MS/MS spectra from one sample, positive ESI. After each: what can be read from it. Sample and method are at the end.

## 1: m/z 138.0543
50.015	41
51.023	52 (C4H3+ (C3H5NO2 lost))
52.030	15
53.038	27 (C4H5+ (C3H3NO2 lost))
55.936	17
60.951	40
60.986	89
65.040	66
66.041	38
67.053	34 (C5H7+ (C2HNO2 lost))
77.025	12
77.037	18 (C6H5+ (CH3NO2 lost))
78.035	42
79.043	100
82.938	18
89.040	15
92.049	61 (C6H6N+ (CH2O2 lost))
93.056	67
94.066	32 (C6H8N+ (CO2 lost))
108.044	27 (C6H6NO+ (CH2O lost))
109.942	13
120.953	16
ID: Composition C7H8NO2+; not identified further. RT = 1.7 min

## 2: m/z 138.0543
51.021	67 (C4H3+ (C3H5NO2 lost))
52.031	47
53.036	97
55.933	16
59.029	23
60.949	13
60.986	60
65.038	76 (C5H5+ (C2H3NO2 lost))
66.033	49 (C4H4N+ (C3H4O2 lost))
66.044	27
67.035	8
68.047	14
77.024	9
78.034	64 (C5H4N+ (C2H4O2 lost))
78.959	7
79.042	100
80.050	17 (C5H6N+ (C2H2O2 lost))
82.063	31
92.048	84
93.056	54
94.064	20 (C6H8N+ (CO2 lost))
106.026	21
ID: Composition C7H8NO2+; not identified further. RT = 1.7 min

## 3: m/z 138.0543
51.024	24 (C4H3+ (C3H5NO2 lost))
52.030	21
53.039	36 (C4H5+ (C3H3NO2 lost))
54.041	10
55.935	8
59.952	25
60.950	37
60.987	76
62.980	18
65.038	100 (C5H5+ (C2H3NO2 lost))
66.033	33 (C4H4N+ (C3H4O2 lost))
66.048	34
67.042	20
77.040	8
78.033	17 (C5H4N+ (C2H4O2 lost))
79.041	56
80.047	8
92.049	32 (C6H6N+ (CH2O2 lost))
93.056	44
94.064	20 (C6H8N+ (CO2 lost))
105.014	10
122.071	8
ID: Composition C7H8NO2+; not identified further. RT = 1.7 min

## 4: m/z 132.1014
56.053	4
58.066	100 (C3H8N+ (C3H6O2 lost))
59.072	17
60.081	10 (C3H10N+ (C3H4O2 lost))
83.937	4
ID: Composition C6H14NO2+; not identified further. RT = 1.7 min.
Ranked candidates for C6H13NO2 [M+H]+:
- 0.43 Beta-alanine betaine, C[N+](C)(C)CCC(=O)[O-]
- 0.57 none of these

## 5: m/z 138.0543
50.017	16
51.022	24 (C4H3+ (C3H5NO2 lost))
52.032	44
53.001	8 (C3HO+ (C4H7NO lost))
53.039	58 (C4H5+ (C3H3NO2 lost))
55.039	7
60.950	17
60.988	23
63.021	10
65.039	51 (C5H5+ (C2H3NO2 lost))
66.044	26
67.038	24
67.052	10
76.963	9
78.035	67 (C5H4N+ (C2H4O2 lost))
79.041	41
80.052	13
88.991	10
92.049	100 (C6H6N+ (CH2O2 lost))
93.058	60
94.066	34 (C6H8N+ (CO2 lost))
104.959	7
ID: Composition C7H8NO2+; not identified further. RT = 1.7 min

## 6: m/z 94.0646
50.016	17
51.023	29 (C4H3+ (C2H5N lost))
52.031	100
53.034	8
54.035	6
55.934	6
65.041	7
67.936	14
78.035	21 (C5H4N+ (CH4 lost))
79.041	27
80.043	11
80.052	16
94.062	8
ID: Composition C6H8N+; not identified further. May be an in-source fragment. RT = 1.8 min

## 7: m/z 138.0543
51.024	34 (C4H3+ (C3H5NO2 lost))
52.030	13
53.040	33 (C4H5+ (C3H3NO2 lost))
55.935	6
58.952	16
60.950	17
60.985	62
62.980	21
62.990	15
65.038	100 (C5H5+ (C2H3NO2 lost))
66.034	23 (C4H4N+ (C3H4O2 lost))
66.045	33
67.043	35
68.047	12
77.025	11
77.036	5
78.035	19 (C5H4N+ (C2H4O2 lost))
79.043	67
91.057	6
92.049	53 (C6H6N+ (CH2O2 lost))
93.056	25
94.065	50 (C6H8N+ (CO2 lost))
ID: Composition C7H8NO2+; not identified further. RT = 1.8 min

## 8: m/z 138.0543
51.025	23
52.030	45
53.038	96 (C4H5+ (C3H3NO2 lost))
54.044	11
55.044	19
55.937	30
58.955	47
59.959	12
60.951	64
60.987	56
65.038	78 (C5H5+ (C2H3NO2 lost))
66.046	15
66.987	22
67.043	36
67.053	17 (C5H7+ (C2HNO2 lost))
78.034	52 (C5H4N+ (C2H4O2 lost))
79.040	100
80.049	19 (C5H6N+ (C2H2O2 lost))
81.934	21
92.049	91 (C6H6N+ (CH2O2 lost))
93.056	69
94.065	43 (C6H8N+ (CO2 lost))
ID: Composition C7H8NO2+; not identified further. Likely class: Pyridines and derivatives. RT = 1.9 min

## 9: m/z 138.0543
51.024	89 (C4H3+ (C3H5NO2 lost))
52.032	82
52.951	14
53.038	17
54.040	16
55.052	24
55.936	23
60.952	5
60.986	9
62.982	11
65.037	96 (C5H5+ (C2H3NO2 lost))
66.033	33 (C4H4N+ (C3H4O2 lost))
66.045	52
67.055	58 (C5H7+ (C2HNO2 lost))
78.034	71 (C5H4N+ (C2H4O2 lost))
79.042	100
80.052	10
89.037	31
92.049	91 (C6H6N+ (CH2O2 lost))
93.030	12
93.055	35
94.064	46 (C6H8N+ (CO2 lost))
ID: Composition C7H8NO2+; not identified further. RT = 1.9 min

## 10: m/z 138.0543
50.015	30
51.022	52 (C4H3+ (C3H5NO2 lost))
52.030	90
52.076	8
53.038	100 (C4H5+ (C3H3NO2 lost))
54.041	46
55.933	24
58.951	7
60.949	23
60.986	45
65.039	71 (C5H5+ (C2H3NO2 lost))
66.045	42
67.042	50
67.055	18 (C5H7+ (C2HNO2 lost))
68.056	34
77.028	7
78.035	44 (C5H4N+ (C2H4O2 lost))
79.043	65
80.053	12
92.051	35
93.056	28
94.065	98 (C6H8N+ (CO2 lost))
ID: Composition C7H8NO2+; not identified further. RT = 2.0 min

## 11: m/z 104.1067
58.064	100 (C3H8N+ (C2H6O lost))
59.069	13
60.080	12 (C3H10N+ (C2H4O lost))
74.921	10
88.936	5
89.943	7
90.920	7
ID: Composition C5H14NO+; not identified further. RT = 2.0 min

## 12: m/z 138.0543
51.023	18 (C4H3+ (C3H5NO2 lost))
52.030	29
53.039	85 (C4H5+ (C3H3NO2 lost))
53.946	8
54.041	16
55.934	16
58.026	7
60.950	11
60.985	13
65.038	100 (C5H5+ (C2H3NO2 lost))
66.035	20
66.048	10
67.040	9
67.052	13
76.022	7
78.034	36 (C5H4N+ (C2H4O2 lost))
79.043	60
81.936	4
86.066	16
92.049	38 (C6H6N+ (CH2O2 lost))
94.065	20 (C6H8N+ (CO2 lost))
122.057	7
ID: Composition C7H8NO2+; not identified further. RT = 2.0 min

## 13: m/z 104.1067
58.065	100 (C3H8N+ (C2H6O lost))
59.068	17
60.080	40 (C3H10N+ (C2H4O lost))
63.021	7
74.918	17
77.952	7
100.938	18
ID: Composition C5H14NO+; not identified further. RT = 2.0 min

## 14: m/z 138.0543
51.022	59 (C4H3+ (C3H5NO2 lost))
52.031	39
53.039	52 (C4H5+ (C3H3NO2 lost))
54.033	14 (C3H4N+ (C4H4O2 lost))
59.953	17
60.985	43
61.955	17
65.039	83 (C5H5+ (C2H3NO2 lost))
66.033	43 (C4H4N+ (C3H4O2 lost))
66.042	31
66.961	10
67.044	43
68.038	9
74.927	15
78.033	61 (C5H4N+ (C2H4O2 lost))
79.041	63
80.048	36
81.934	15
82.982	7
92.049	74 (C6H6N+ (CH2O2 lost))
93.057	100
94.066	30 (C6H8N+ (CO2 lost))
ID: Composition C7H8NO2+; not identified further. RT = 2.0 min

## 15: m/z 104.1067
51.023	24
53.942	11
58.064	100 (C3H8N+ (C2H6O lost))
59.065	12
60.081	22 (C3H10N+ (C2H4O lost))
65.034	10
66.045	10
74.921	48
76.017	16
ID: Composition C5H14NO+; not identified further. RT = 2.0 min

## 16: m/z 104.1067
51.023	31
51.989	6
53.939	5
58.065	100 (C3H8N+ (C2H6O lost))
59.072	5
74.922	20
ID: Composition C5H14NO+; not identified further. RT = 2.1 min

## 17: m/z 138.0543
51.023	44 (C4H3+ (C3H5NO2 lost))
52.032	45
53.038	50 (C4H5+ (C3H3NO2 lost))
54.033	11 (C3H4N+ (C4H4O2 lost))
56.965	35
60.951	15
60.986	21
62.983	13
65.038	96 (C5H5+ (C2H3NO2 lost))
66.033	92 (C4H4N+ (C3H4O2 lost))
66.045	44
67.040	45
67.054	28 (C5H7+ (C2HNO2 lost))
72.935	10
76.924	14
78.033	30 (C5H4N+ (C2H4O2 lost))
79.041	100
80.050	8 (C5H6N+ (C2H2O2 lost))
92.047	56
93.057	73
94.063	12
136.047	6
ID: Composition C7H8NO2+; not identified further. Likely class: Pyridines and derivatives. RT = 2.1 min

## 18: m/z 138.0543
50.017	8
51.025	29
52.029	27
53.037	55 (C4H5+ (C3H3NO2 lost))
54.039	5
56.050	9 (C3H6N+ (C4H2O2 lost))
60.951	7
60.985	26
65.039	100 (C5H5+ (C2H3NO2 lost))
66.034	41 (C4H4N+ (C3H4O2 lost))
66.047	27
67.041	25
67.052	10
72.079	11
77.026	11
78.035	22
79.039	14
81.937	6
92.048	26 (C6H6N+ (CH2O2 lost))
93.059	35
94.069	33
95.067	9
ID: Composition C7H8NO2+; not identified further. RT = 2.1 min

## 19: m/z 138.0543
51.024	38 (C4H3+ (C3H5NO2 lost))
52.032	4
53.040	90 (C4H5+ (C3H3NO2 lost))
54.986	4
55.934	69
56.031	14
58.065	27
60.952	14
60.985	33
62.949	8
65.038	100 (C5H5+ (C2H3NO2 lost))
66.037	45
67.055	14 (C5H7+ (C2HNO2 lost))
77.047	4
78.034	54 (C5H4N+ (C2H4O2 lost))
79.042	64
80.051	34 (C5H6N+ (C2H2O2 lost))
81.002	15
92.050	48 (C6H6N+ (CH2O2 lost))
93.061	42
94.063	75
95.065	21
ID: Composition C7H8NO2+; not identified further. RT = 2.1 min

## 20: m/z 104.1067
51.025	17
52.025	9
58.066	100 (C3H8N+ (C2H6O lost))
60.081	24 (C3H10N+ (C2H4O lost))
74.919	45
87.932	10
ID: Composition C5H14NO+; not identified further. RT = 2.1 min

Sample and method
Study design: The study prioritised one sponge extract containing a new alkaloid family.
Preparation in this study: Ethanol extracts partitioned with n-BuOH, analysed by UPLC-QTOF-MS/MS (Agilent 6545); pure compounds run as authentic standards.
Method: UPLC-QTOF MS/MS, Agilent 6545
Run type: standard
Study: Marine Specimens Lab
